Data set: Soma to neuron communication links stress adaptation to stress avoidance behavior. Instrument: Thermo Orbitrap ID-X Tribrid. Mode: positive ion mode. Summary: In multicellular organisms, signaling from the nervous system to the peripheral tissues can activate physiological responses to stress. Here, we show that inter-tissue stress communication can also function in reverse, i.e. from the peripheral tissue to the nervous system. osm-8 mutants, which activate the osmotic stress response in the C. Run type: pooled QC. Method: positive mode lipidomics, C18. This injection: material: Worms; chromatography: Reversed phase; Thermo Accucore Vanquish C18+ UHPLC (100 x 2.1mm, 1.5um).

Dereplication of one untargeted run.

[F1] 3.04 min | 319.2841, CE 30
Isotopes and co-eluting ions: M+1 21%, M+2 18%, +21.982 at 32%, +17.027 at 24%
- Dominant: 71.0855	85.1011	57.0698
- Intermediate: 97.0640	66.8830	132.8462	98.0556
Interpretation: C18H39O4+; most likely C18H38O4 as [M+H]+. No structure assigned.
Peak assignments: 57.0698 C4H9+; 71.0855 C5H11+; 85.1011 C6H13+; 97.0640 C6H9O+

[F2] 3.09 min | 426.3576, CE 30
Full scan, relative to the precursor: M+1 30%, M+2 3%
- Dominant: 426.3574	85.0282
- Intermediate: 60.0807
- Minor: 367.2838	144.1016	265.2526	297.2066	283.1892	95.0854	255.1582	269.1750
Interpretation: Ion formula C25H48NO4+; adduct and structure open.
Peak assignments: 60.0807 C3H10N+; 85.0282 C4H5O2+; 144.1016 C7H14NO2+; 367.2838 C22H39O4+ (loss of C3H9N); 426.3574 precursor

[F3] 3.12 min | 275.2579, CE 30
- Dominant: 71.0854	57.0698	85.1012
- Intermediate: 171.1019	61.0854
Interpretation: C16H35O3+; most likely C16H34O3 as [M+H]+. No structure assigned.
Candidates for C16H34O3 [M+H]+, with the chance of each: 2-(2-dodecoxyethoxy)ethanol, CCCCCCCCCCCCOCCOCCO (0.15); something else (0.85)
Peak assignments: 57.0698 C4H9+; 71.0854 C5H11+; 85.1012 C6H13+ (loss of C10H22O3)

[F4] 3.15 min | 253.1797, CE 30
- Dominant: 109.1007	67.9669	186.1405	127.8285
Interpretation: Ion formula C15H25O3+; adduct and structure open.
Peak assignments: 109.1007 C8H13+ (loss of C7H12O3); 186.1405 C14H18+•

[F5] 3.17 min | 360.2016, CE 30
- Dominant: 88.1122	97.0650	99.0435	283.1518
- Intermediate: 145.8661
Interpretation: Ion formula C17H30NO7+; adduct and structure open. Another ion of the same compound would help confirm this.
Peak assignments: 88.1122 C5H14N+; 97.0650 C6H9O+; 99.0435 C5H7O2+

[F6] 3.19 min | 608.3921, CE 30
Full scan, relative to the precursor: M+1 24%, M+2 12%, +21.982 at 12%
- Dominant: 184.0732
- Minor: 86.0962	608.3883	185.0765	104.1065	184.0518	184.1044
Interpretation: Ion formula C30H59NO9P+; adduct and structure open. Likely class: Glycerophospholipids.
Peak assignments: 184.0732 C5H15NO4P+; 608.3883 precursor

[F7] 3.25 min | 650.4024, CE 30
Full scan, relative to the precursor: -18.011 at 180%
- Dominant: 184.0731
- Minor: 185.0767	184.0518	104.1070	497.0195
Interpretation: Ion formula C32H61NO10P+; adduct and structure open. Likely class: Glycerophospholipids.
Peak assignments: 184.0731 C5H15NO4P+

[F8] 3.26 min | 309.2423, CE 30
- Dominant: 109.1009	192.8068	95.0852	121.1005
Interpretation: Ion formula C19H33O3+; adduct and structure open.
Peak assignments: 95.0852 C7H11+; 109.1009 C8H13+; 121.1005 C9H13+ (loss of C10H20O3)

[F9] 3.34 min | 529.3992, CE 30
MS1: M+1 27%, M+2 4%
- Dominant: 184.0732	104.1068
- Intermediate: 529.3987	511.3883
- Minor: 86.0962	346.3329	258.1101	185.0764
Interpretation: Level 4: C32H53N2O4+.
Peak assignments: 86.0962 C5H12N+; 104.1068 C5H14NO+; 184.0732 C9H12O4+•; 511.3883 C32H51N2O3+ (loss of H2O); 529.3987 precursor

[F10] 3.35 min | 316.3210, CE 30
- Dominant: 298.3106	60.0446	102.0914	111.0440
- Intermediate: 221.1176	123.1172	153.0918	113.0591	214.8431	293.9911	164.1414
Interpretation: Ion formula C19H42NO2+; adduct and structure open.
Peak assignments: 123.1172 C9H15+ (loss of C10H27NO2); 298.3106 C19H40NO+ (loss of H2O)

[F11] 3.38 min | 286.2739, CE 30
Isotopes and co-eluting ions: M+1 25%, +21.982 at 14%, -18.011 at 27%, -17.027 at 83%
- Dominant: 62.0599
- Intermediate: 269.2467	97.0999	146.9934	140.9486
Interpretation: NAE 15:0, C17H35NO2, [M+H]+; N-acylethanolamine by its class-specific fragments.
Peak assignments: 62.0599 C2H8NO+; 269.2467 C17H33O2+ (loss of NH3)

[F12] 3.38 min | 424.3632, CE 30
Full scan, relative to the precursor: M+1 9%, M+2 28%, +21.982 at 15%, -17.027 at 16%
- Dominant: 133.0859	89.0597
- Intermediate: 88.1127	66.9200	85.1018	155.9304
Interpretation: Ion formula C22H50NO6+; adduct and structure open. Likely class: Organooxygen compounds.
Peak assignments: 85.1018 C6H13+

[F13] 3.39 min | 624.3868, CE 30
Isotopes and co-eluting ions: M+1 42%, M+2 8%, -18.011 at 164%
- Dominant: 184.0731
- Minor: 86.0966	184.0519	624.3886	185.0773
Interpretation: Ion formula C30H59NO10P+; adduct and structure open. Likely class: Glycerophospholipids.
Peak assignments: 86.0966 C5H12N+; 184.0731 C5H15NO4P+; 624.3886 precursor

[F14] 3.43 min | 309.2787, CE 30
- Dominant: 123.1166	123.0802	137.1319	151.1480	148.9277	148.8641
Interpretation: Ion formula C20H37O2+; adduct and structure open.
Peak assignments: 123.0802 C8H11O+ (loss of C12H26O); 123.1166 C9H15+ (loss of C11H22O2); 137.1319 C10H17+ (loss of C10H20O2); 151.1480 C11H19+ (loss of C9H18O2)

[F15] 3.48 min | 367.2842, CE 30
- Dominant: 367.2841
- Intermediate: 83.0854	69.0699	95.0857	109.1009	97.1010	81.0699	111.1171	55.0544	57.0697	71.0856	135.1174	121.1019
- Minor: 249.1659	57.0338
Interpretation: Ion formula C22H39O4+; adduct and structure open.
Peak assignments: 55.0544 C4H7+; 57.0338 C3H5O+; 57.0697 C4H9+; 69.0699 C5H9+; 71.0856 C5H11+; 81.0699 C6H9+; 83.0854 C6H11+; 95.0857 C7H11+; 97.1010 C7H13+; 109.1009 C8H13+; 111.1171 C8H15+; 121.1019 C9H13+; 135.1174 C10H15+; 367.2841 precursor

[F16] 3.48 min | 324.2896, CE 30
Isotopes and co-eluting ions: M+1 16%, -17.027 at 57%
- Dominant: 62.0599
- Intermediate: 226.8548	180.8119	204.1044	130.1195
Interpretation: N-acylethanolamine; NAE 18:2; C20H37NO2; [M+H]+.
Peak assignments: 62.0599 C2H8NO+

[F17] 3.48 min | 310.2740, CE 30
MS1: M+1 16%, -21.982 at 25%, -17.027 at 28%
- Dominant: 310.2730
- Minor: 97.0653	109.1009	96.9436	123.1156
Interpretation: Ion formula C19H36NO2+; adduct and structure open.
Peak assignments: 97.0653 C6H9O+; 109.1009 C8H13+; 123.1156 C9H15+ (loss of C10H21NO2); 310.2730 precursor

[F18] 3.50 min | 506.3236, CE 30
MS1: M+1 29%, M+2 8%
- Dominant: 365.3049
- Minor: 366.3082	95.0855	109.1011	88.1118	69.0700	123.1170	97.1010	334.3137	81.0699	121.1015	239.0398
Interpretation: lysophosphatidylethanolamine; LPE 20:2; C25H48NO7P; [M+H]+.
Peak assignments: 69.0700 C5H9+; 88.1118 C5H14N+; 95.0855 C7H11+; 109.1011 C8H13+; 365.3049 C23H41O3+ (loss of C2H8NO4P)

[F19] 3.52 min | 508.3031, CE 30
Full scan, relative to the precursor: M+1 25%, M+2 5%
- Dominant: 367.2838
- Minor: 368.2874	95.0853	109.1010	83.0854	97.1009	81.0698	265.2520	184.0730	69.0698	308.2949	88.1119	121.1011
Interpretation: Ion formula C24H47NO8P+; adduct and structure open. Likely class: Glycerophospholipids.
Peak assignments: 95.0853 C7H11+; 367.2838 C22H39O4+ (loss of C2H8NO4P)

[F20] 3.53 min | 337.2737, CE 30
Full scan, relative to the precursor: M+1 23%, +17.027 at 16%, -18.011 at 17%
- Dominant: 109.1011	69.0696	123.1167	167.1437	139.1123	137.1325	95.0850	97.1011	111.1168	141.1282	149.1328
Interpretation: Ion formula C21H37O3+; adduct and structure open. May be an in-source fragment.
Peak assignments: 69.0696 C5H9+; 95.0850 C7H11+; 97.1011 C7H13+; 109.1011 C8H13+; 111.1168 C8H15+; 123.1167 C9H15+; 137.1325 C10H17+; 139.1123 C9H15O+ (loss of C12H22O2); 149.1328 C11H17+ (loss of C10H20O3); 167.1437 C11H19O+ (loss of C10H18O2)

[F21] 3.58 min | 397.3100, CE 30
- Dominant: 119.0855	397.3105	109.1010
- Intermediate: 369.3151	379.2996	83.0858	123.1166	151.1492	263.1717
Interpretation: Ion formula C27H41O2+; adduct and structure open.
Peak assignments: 83.0858 C6H11+; 109.1010 C8H13+; 119.0855 C9H11+; 123.1166 C9H15+; 369.3151 C26H41O+ (loss of CO); 379.2996 C27H39O+ (loss of H2O); 397.3105 precursor

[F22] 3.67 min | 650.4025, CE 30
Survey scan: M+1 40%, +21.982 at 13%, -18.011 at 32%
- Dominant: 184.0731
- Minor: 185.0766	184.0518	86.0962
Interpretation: Ion formula C32H61NO10P+; adduct and structure open. Likely class: Glycerophospholipids.
Peak assignments: 184.0731 C5H15NO4P+
